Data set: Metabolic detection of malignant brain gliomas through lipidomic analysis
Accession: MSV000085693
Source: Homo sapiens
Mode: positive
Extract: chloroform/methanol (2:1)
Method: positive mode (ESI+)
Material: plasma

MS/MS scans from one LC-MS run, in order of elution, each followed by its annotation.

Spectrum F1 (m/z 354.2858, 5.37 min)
55.0551  2
57.0708  2
59.0500  23 "C3H7O+"
87.0448  12 "C4H7O2+"
89.0606  3
101.0969  3
103.0760  100 "C5H11O2+"
104.0792  3
107.0707  1
119.0707  3
163.1331  3
175.1333  4 "C9H19O3+"
354.2865  1 "precursor"
What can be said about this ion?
C17H40NO6+; most likely C17H36O6 as [M+NH4]+. No structure assigned. (p = 0.95).
Candidates for C17H36O6 [M+NH4]+, with the chance of each: CCCCOCCOCCOCOCCOCCOCCCC 0.42; something else 0.58

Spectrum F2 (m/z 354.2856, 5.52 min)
55.0551  1
57.0708  2
59.0501  21 "C3H7O+"
83.0863  1
87.0448  12 "C4H7O2+"
89.0604  3
101.0968  3
103.0760  100 "C5H11O2+"
104.0793  3
107.0708  2
119.0709  3
163.1331  3
175.1331  4 "C9H19O3+"
354.2864  1 "precursor"
Best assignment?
C17H40NO6+; most likely C17H36O6 as [M+NH4]+. No structure assigned. (p = 0.95).
Candidates for C17H36O6 [M+NH4]+, with the chance of each: CCCCOCCOCCOCOCCOCCOCCCC 0.42; something else 0.58

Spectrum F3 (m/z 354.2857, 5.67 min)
55.0551  1
57.0709  2
59.0500  23 "C3H7O+"
83.0863  1
87.0448  11 "C4H7O2+"
89.0604  3
101.0967  3
103.0760  100 "C5H11O2+"
104.0793  3
119.0706  3
163.1331  3
175.1332  4
354.2849  1 "precursor"
Which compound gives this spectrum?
C17H40NO6+; most likely C17H36O6 as [M+NH4]+. No structure assigned. Likely class: Organooxygen compounds. (p = 0.95).
Candidates for C17H36O6 [M+NH4]+, with the chance of each: CCCCOCCOCCOCOCCOCCOCCCC 0.42; something else 0.58

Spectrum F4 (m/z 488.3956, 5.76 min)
57.0708  53 "C4H9+"
58.0741  2
59.0612  52
65.9603  3
67.0552  3
109.1016  12 "C8H13+"
127.1121  47 "C8H15O+"
327.2535  100 "C19H35O4+"
328.2545  10
428.4494  3
470.8783  4
What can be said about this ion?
Ion formula probably C27H54NO6+.

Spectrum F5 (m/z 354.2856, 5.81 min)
55.0553  2
57.0708  2
59.0501  22 "C3H7O+"
83.0863  2
87.0448  11 "C4H7O2+"
89.0604  3
101.0968  4
103.0760  100 "C5H11O2+"
104.0794  3
107.0708  2
119.0707  3
121.0864  1
163.1330  3
175.1333  5 "C9H19O3+"
354.2865  1 "precursor"
Which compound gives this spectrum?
C17H40NO6+; most likely C17H36O6 as [M+NH4]+. No structure assigned. (p = 0.95).
Candidates for C17H36O6 [M+NH4]+, with the chance of each: CCCCOCCOCCOCOCCOCCOCCCC 0.42; something else 0.58

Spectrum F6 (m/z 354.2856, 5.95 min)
57.0708  2
59.0500  23 "C3H7O+"
83.0862  1
87.0448  12 "C4H7O2+"
89.0603  2
101.0967  3
103.0760  100 "C5H11O2+"
104.0794  3
107.0708  2
119.0708  3
121.0865  1
163.1333  3
175.1332  4
354.2864  1 "precursor"
What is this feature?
C17H40NO6+; most likely C17H36O6 as [M+NH4]+. No structure assigned. (p = 0.95).
Candidates for C17H36O6 [M+NH4]+, with the chance of each: CCCCOCCOCCOCOCCOCCOCCCC 0.42; something else 0.58

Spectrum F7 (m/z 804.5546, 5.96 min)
60.0818  5 "C3H10N+"
86.0973  21 "C5H12N+"
100.8949  3
125.0004  15 "C2H6O4P+"
153.9170  3
184.0739  100 "C5H15NO4P+"
185.0763  3
226.2507  3
413.2654  17
414.2732  4
789.4214  3
Annotation?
Level 3: PC 38:7 | C46H78NO8P | [M+H]+.

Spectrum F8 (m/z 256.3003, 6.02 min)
59.0613  7
60.0817  14 "C3H10N+"
66.8920  3
256.3005  100 "precursor"
Which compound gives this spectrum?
The ion is C17H38N+. (p = 1.00)

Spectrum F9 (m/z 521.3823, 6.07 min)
57.0708  19 "C4H9+"
67.0552  2 "C5H7+"
71.0863  3 "C5H11+"
81.0709  2 "C6H9+"
87.8913  2
95.0864  2 "C7H11+"
109.1013  3 "C8H13+"
127.1121  12 "C8H15O+"
130.1593  3
155.1431  3 "C10H19O+"
283.9881  2
327.2549  4 "C19H35O4+"
349.2374  4 "C19H34NaO4+"
355.2852  14
377.2657  8
437.8174  2
521.3827  100 "precursor"
Best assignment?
C29H54NaO6+; most likely C29H54O6 as [M+Na]+. No structure assigned. (p = 0.99)

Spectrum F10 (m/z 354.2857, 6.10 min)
55.0551  1
57.0708  3
59.0501  23 "C3H7O+"
87.0448  10 "C4H7O2+"
89.0604  3
101.0969  3
103.0760  100 "C5H11O2+"
104.0793  3
119.0707  3
163.1330  3
175.1332  4
354.2851  1 "precursor"
Identity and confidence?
C17H40NO6+; most likely C17H36O6 as [M+NH4]+. No structure assigned. (p = 0.95).
Candidates for C17H36O6 [M+NH4]+, with the chance of each: CCCCOCCOCCOCOCCOCCOCCCC 0.42; something else 0.58

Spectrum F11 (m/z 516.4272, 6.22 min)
57.0708  64 "C4H9+"
67.0551  9 "C5H7+"
71.0863  15 "C5H11+"
81.0708  8 "C6H9+"
85.1019  9 "C6H13+"
95.0863  13 "C7H11+"
99.9632  1
109.1017  11 "C8H13+"
119.9845  1
127.1121  47 "C8H15O+"
128.1158  2
155.1435  15 "C10H19O+"
327.2537  59 "C19H35O4+"
328.2552  2
355.2848  100 "C21H39O4+"
356.2876  10
Identity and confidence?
C29H58NO6+; most likely C29H54O6 as [M+NH4]+. No structure assigned. Likely class: Glycerolipids. (p = 0.99)

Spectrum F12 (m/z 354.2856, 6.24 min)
55.0551  1
57.0708  4
59.0500  23 "C3H7O+"
83.0864  1
87.0448  12 "C4H7O2+"
89.0603  3
101.0966  4
103.0760  100 "C5H11O2+"
104.0792  3
107.0709  1
119.0707  4
121.0865  1
163.1330  3
175.1331  4 "C9H19O3+"
354.2854  1 "precursor"
What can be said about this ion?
C17H40NO6+; most likely C17H36O6 as [M+NH4]+. No structure assigned. (p = 0.95).
Candidates for C17H36O6 [M+NH4]+, with the chance of each: CCCCOCCOCCOCOCCOCCOCCCC 0.42; something else 0.58

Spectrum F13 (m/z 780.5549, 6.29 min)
60.0816  2
74.0345  1
86.0972  20 "C5H12N+"
92.0839  2
98.9849  1
125.0003  12 "C2H6O4P+"
184.0738  100 "C5H15NO4P+"
185.0777  1
277.9139  1
388.4345  1
780.5600  9 "precursor"
Annotation?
[M+H]+ of PC 36:5, C44H78NO8P (rule-based lipid annotation).

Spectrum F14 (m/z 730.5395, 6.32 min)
57.0012  1
60.0818  2
86.0971  19 "C5H12N+"
125.0000  11 "C2H6O4P+"
184.0738  100 "C5H15NO4P+"
185.0777  2
202.2327  1
220.8056  2
272.9171  2
330.3216  2
459.3203  2
668.2474  2
684.4210  2
730.5368  7 "precursor"
Which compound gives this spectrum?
Level 3: PC 32:2 | C40H76NO8P | [M+H]+.

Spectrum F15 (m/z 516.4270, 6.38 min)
57.0708  55 "C4H9+"
59.0612  8
64.0255  4
67.0548  5 "C5H7+"
71.0863  10 "C5H11+"
81.0706  9 "C6H9+"
85.1019  9 "C6H13+"
92.0906  8
95.0863  6 "C7H11+"
109.1017  6 "C8H13+"
127.1122  42 "C8H15O+"
155.1436  6 "C10H19O+"
322.0756  5
327.2538  60 "C19H35O4+"
355.2854  100 "C21H39O4+"
356.2883  7
397.1906  5
What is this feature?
C29H58NO6+; most likely C29H54O6 as [M+NH4]+. No structure assigned. (p = 0.98)

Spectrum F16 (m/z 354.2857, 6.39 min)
55.0552  1
57.0708  2
59.0501  22 "C3H7O+"
83.0864  1
87.0448  12 "C4H7O2+"
89.0604  2
101.0968  3
103.0760  100 "C5H11O2+"
104.0792  3
107.0709  1
119.0709  3
163.1331  3
175.1333  4 "C9H19O3+"
354.2876  2 "precursor"
What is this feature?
C17H40NO6+; most likely C17H36O6 as [M+NH4]+. No structure assigned. (p = 0.95).
Candidates for C17H36O6 [M+NH4]+, with the chance of each: CCCCOCCOCCOCOCCOCCOCCCC 0.42; something else 0.58

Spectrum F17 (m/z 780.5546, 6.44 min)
59.9456  1
60.0816  3
75.0675  1
86.0971  22 "C5H12N+"
92.0842  3
125.0005  12 "C2H6O4P+"
184.0737  100 "C5H15NO4P+"
313.2497  2
391.0750  2
408.2960  2
780.5590  4 "precursor"
What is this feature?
Fragments are those of a phosphatidylcholine. Mass fits PC 36:5, C44H78NO8P, as [M+H]+. Only the total of carbons and double bonds is known.

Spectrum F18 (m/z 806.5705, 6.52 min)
60.0817  4
71.0737  1
86.0971  20 "C5H12N+"
104.1080  1
125.0003  12 "C2H6O4P+"
184.0738  100 "C5H15NO4P+"
185.0769  1
547.6740  1
717.1011  1
806.5679  6 "precursor"
Which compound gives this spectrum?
Level 3: PC 38:6 | C46H80NO8P | [M+H]+. Only the total of carbons and double bonds is known.
